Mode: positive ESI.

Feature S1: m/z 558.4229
175.133/17 = C9H19O3+;117.091/31 = C6H13O2+;59.050/100 = C3H7O+;57.034/5 = C3H5O+
What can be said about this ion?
C27H56O10, seen as [M+NH4]+; assigned to PPG (9), CC(O)COC(C)COC(C)COC(C)COC(C)COC(C)COC(C)COC(C)COC(C)CO. Likely class: Organooxygen compounds. It comes off at 4.2 min.
Chance of each structure for C27H56O10 [M+NH4]+: PPG (9), CC(O)COC(C)COC(C)COC(C)COC(C)COC(C)COC(C)COC(C)COC(C)CO, p=97% | other, p=3%

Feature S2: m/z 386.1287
386.129/100 = C18H20N5O3S+ (precursor);320.151/3;311.081/2;293.070/7 = C12H13N4O3S+;250.938/3;232.928/10;231.124/25 = C12H15N4O+;230.116/27 = C12H14N4O+•;229.109/51 = C12H13N4O+;215.094/6 = C11H11N4O+
156.012/12 = C6H6NO2S+;108.044/9 = C6H6NO+;106.065/3 = C7H8N+
What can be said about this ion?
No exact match. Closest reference: Sulfapyrazole, Cc1cc(NS(=O)(=O)c2ccc(N)cc2)n(-c2ccccc2)n1 ([M+H]+ 329.1067), shifted by +57.0215 (+C2H3NO). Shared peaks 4, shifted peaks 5. Ion C18H20N5O3S+, neutral C18H19N5O3S. The formula is firmer than the structure. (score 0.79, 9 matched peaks). It comes off at 4.5 min.

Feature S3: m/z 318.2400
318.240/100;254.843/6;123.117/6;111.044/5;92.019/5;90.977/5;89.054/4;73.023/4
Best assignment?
Unassigned. It comes off at 5.2 min.

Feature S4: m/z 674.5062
175.133/17 = C9H19O3+;117.091/44 = C6H13O2+;59.050/100 = C3H7O+;57.034/7 = C3H5O+
Which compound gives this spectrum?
C33H68O12, seen as [M+NH4]+; assigned to PPG (11), CC(O)COC(C)COC(C)COC(C)COC(C)COC(C)COC(C)COC(C)COC(C)COC(C)COC(C)CO. Likely class: Organooxygen compounds. It comes off at 4.8 min.
Chance of each structure for C33H68O12 [M+NH4]+: PPG (11), CC(O)COC(C)COC(C)COC(C)COC(C)COC(C)COC(C)COC(C)COC(C)COC(C)COC(C)CO, p=94% | other, p=6%

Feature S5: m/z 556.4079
383.971/5;266.845/6;175.133/11 = C9H19O3+;117.091/48 = C6H13O2+;115.076/29 = C6H11O2+;90.977/5;59.050/100 = C3H7O+;57.034/6 = C3H5O+
Which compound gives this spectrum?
Ion C27H58NO10+, likely [M+NH4]+ of C27H54O10; structure open. Likely class: Organooxygen compounds. It comes off at 4.4 min.
Chance of each structure for C27H54O10 [M+NH4]+: CC(O)COC(C)COC(C)COC(C)COC(C)COC(C)COC(C)COC(C)COCC1CO1 (in silico), p=11% | CC(CO)OCC(C)OCC(C)OCC(C)OCC(C)OCC(C)OCC(C)OCC(C)OCC1CO1 (in silico), p=3% | other, p=86%

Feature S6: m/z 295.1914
295.190/26 = C17H27O4+ (precursor);277.182/5 = C17H25O3+;266.893/5;250.939/5;239.128/24 = C13H19O4+;222.121/9;221.118/100 = C13H17O3+;203.107/11;198.041/5;195.174/5 = C13H23O+
193.122/27 = C12H17O2+;179.107/7 = C11H15O2+;175.112/26 = C12H15O+;165.054/10 = C9H9O3+;161.096/9 = C11H13O+;158.965/11;139.112/28 = C9H15O+;132.048/5;121.101/8 = C9H13+;109.101/5 = C8H13+
101.024/44 = C4H5O3+;97.101/4 = C7H13+;90.977/34;85.029/99 = C4H5O2+;83.086/10 = C6H11+;80.948/17;73.028/4 = C3H5O2+;57.070/48 = C4H9+
Annotation?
Ion C17H27O4+, likely [M+H]+ of C17H26O4; structure open. It comes off at 4.8 min.

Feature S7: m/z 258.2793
258.279/59 = C16H36NO+ (precursor);241.272/18;240.269/100 = C16H34N+;111.117/19 = C8H15+;97.101/37 = C7H13+;85.102/4 = C6H13+;83.086/39 = C6H11+;80.948/4;71.086/16 = C5H11+;69.070/28 = C5H9+
57.070/16 = C4H9+;55.055/7 = C4H7+
What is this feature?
Ion C16H36NO+, likely [M+H]+ of C16H35NO; structure open. It comes off at 4.8 min.
Chance of each structure for C16H35NO [M+H]+: 1-aminohexadecan-2-ol, CCCCCCCCCCCCCCC(O)CN, p=22% | CCCCCCCCCCCCC(O)CCCN (in silico), p=3% | other, p=75%

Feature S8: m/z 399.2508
399.252/5 = C18H40O7P+ (precursor);300.165/6;299.161/40 = C12H28O6P+;200.076/5;199.073/100 = C6H16O5P+;143.011/18 = C2H8O5P+;125.000/6 = C2H6O4P+;101.096/43 = C6H13O+;98.984/13 = H4O4P+;83.086/31 = C6H11+
59.050/7 = C3H7O+;57.070/68 = C4H9+;55.055/29 = C4H7+
Best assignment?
The ion is C18H40O7P+. Likely class: Organic phosphoric acids and derivatives. It comes off at 5.3 min.

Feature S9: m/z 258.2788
258.279/20 = C16H36NO+ (precursor);241.271/28;240.269/100 = C16H34N+;171.117/4;97.101/6 = C7H13+;91.892/4;85.101/4 = C6H13+;83.086/16 = C6H11+;69.070/9 = C5H9+;57.070/9 = C4H9+
55.055/8 = C4H7+
What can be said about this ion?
Ion C16H36NO+, likely [M+H]+ of C16H35NO; structure open. It comes off at 4.4 min.
Chance of each structure for C16H35NO [M+H]+: 1-aminohexadecan-2-ol, CCCCCCCCCCCCCCC(O)CN, p=22% | CCCCCCCCCCCCC(O)CCCN (in silico), p=3% | other, p=75%

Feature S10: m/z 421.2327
421.233/100 = C18H39NaO7P+ (precursor);322.146/5;321.144/31 = C12H27NaO6P+;221.055/14 = C6H15NaO5P+;216.923/2;203.044/7 = C6H13NaO4P+;146.982/43 = C2H5NaO4P+;141.089/2 = C6H14NaO2+;90.977/3;80.948/3
57.070/2 = C4H9+
Identity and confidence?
Ion C18H39NaO7P+, likely [M+Na]+ of C18H39O7P; structure open. It comes off at 5.3 min.
Chance of each structure for C18H39O7P [M+Na]+: Tri(butoxyethyl)phosphate, CCCCOCCOP(=O)(OCCOCCCC)OCCOCCCC, p=17% | other, p=83%

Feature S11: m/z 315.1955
315.196/58 = C20H27O3+ (precursor);269.189/7 = C19H25O+;199.112/7 = C14H15O+;188.115/14;187.112/100 = C13H15O+;149.060/11;147.080/5 = C10H11O+
Identity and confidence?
Level 2: 1,4a-dimethyl-9-oxo-7-propan-2-yl-3,4,10,10a-tetrahydro-2H-phenanthrene-1-carboxylic acid | C20H26O3 | [M+H]+ | CC(C)c1ccc2c(c1)C(=O)CC1C(C)(C(=O)O)CCCC21C. It comes off at 5.1 min.

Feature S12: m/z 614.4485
175.132/12;117.091/41 = C6H13O2+;115.075/29 = C6H11O2+;64.978/5;59.050/100 = C3H7O+;57.034/8 = C3H5O+
What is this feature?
Ion C30H64NO11+, likely [M+NH4]+ of C30H60O11; structure open. It comes off at 4.7 min.
Chance of each structure for C30H60O11 [M+NH4]+: CC(O)COC(C)COC(C)COC(C)COC(C)COC(C)COC(C)COC(C)COC(C)COCC1CO1 (in silico), p=16% | CC(CO)OCC(C)OCC(C)OCC(C)OCC(C)OCC(C)OCC(C)OCC(C)OCC(C)OCC1CO1 (in silico), p=6% | other, p=78%

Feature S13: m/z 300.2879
300.290/57 = C18H38NO2+ (precursor);284.038/4;283.284/30;282.279/100 = C18H36NO+;265.252/9 = C18H33O+;263.083/5;254.284/10 = C17H36N+;247.242/6 = C18H31+;223.856/4;186.913/6
162.998/6;149.132/8 = C11H17+;135.117/6 = C10H15+;133.101/5 = C10H13+;123.117/9 = C9H15+;121.101/7 = C9H13+;109.101/17 = C8H13+;97.101/18 = C7H13+;95.085/22 = C7H11+;93.070/7 = C7H9+
89.060/9;85.101/6 = C6H13+;83.086/21 = C6H11+;81.070/19 = C6H9+;71.086/9 = C5H11+;69.070/10 = C5H9+;57.070/29 = C4H9+
What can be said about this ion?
Ion C18H38NO2+, likely [M+H]+ of C18H37NO2; structure open. It comes off at 5.2 min.

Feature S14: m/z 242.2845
242.284/100 = C16H36N+ (precursor);159.970/2;109.101/2;85.101/16 = C6H13+;71.086/23 = C5H11+;57.070/32 = C4H9+
Identity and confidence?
The ion is C16H36N+. Likely class: Organonitrogen compounds. It comes off at 5.1 min.

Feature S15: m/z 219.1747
219.175/100 = C15H23O+ (precursor);203.143/3 = C14H19O+;164.115/1;163.112/6 = C11H15O+;161.133/1 = C12H17+;135.080/1 = C9H11O+;119.086/1 = C9H11+;82.945/2;58.074/1;57.070/17 = C4H9+
What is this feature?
The ion is C15H23O+. It comes off at 5.3 min.

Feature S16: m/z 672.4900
175.133/12 = C9H19O3+;117.091/34 = C6H13O2+;115.076/40 = C6H11O2+;97.065/4 = C6H9O+;59.050/100 = C3H7O+;57.034/13 = C3H5O+
What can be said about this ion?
Ion C33H70NO12+, likely [M+NH4]+ of C33H66O12; structure open. Likely class: Organooxygen compounds. It comes off at 4.9 min.
Chance of each structure for C33H66O12 [M+NH4]+: CC(O)COC(C)COC(C)COC(C)COC(C)COC(C)COC(C)COC(C)COC(C)COC(C)COCC1CO1 (in silico), p=8% | CC(CO)OCC(C)OCC(C)OCC(C)OCC(C)OCC(C)OCC(C)OCC(C)OCC(C)OCC(C)OCC1CO1 (in silico), p=3% | other, p=89%

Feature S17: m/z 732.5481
233.176/4 = C12H25O4+;175.133/13 = C9H19O3+;117.091/37 = C6H13O2+;115.075/5 = C6H11O2+;59.050/100 = C3H7O+;57.034/7 = C3H5O+
What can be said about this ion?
C36H74O13, seen as [M+NH4]+; assigned to PPG (12), CC(O)COC(C)COC(C)COC(C)COC(C)COC(C)COC(C)COC(C)COC(C)COC(C)COC(C)COC(C)CO. Likely class: Organooxygen compounds. It comes off at 5.0 min.
Chance of each structure for C36H74O13 [M+NH4]+: PPG (12), CC(O)COC(C)COC(C)COC(C)COC(C)COC(C)COC(C)COC(C)COC(C)COC(C)COC(C)COC(C)CO, p=95% | other, p=5%

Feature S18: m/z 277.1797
277.179/12 = C17H25O3+ (precursor);235.170/19 = C15H23O2+;222.120/5;221.118/44 = C13H17O3+;213.923/5;203.107/18 = C13H15O2+;166.058/5;165.055/100 = C9H9O3+;157.050/6;151.097/7
148.048/5;147.044/64 = C9H7O2+;90.977/5;89.060/25;85.101/6 = C6H13+;71.086/12 = C5H11+;57.070/67 = C4H9+
Best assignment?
The ion is C17H25O3+. Likely class: Cinnamic acids and derivatives. Possibly formed in the source. It comes off at 5.0 min.

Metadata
MS platform: Q Exactive
Material: water
Run type: medium control
Dataset: ONR RatStudy
Keywords: Sleep Deprivation
Repository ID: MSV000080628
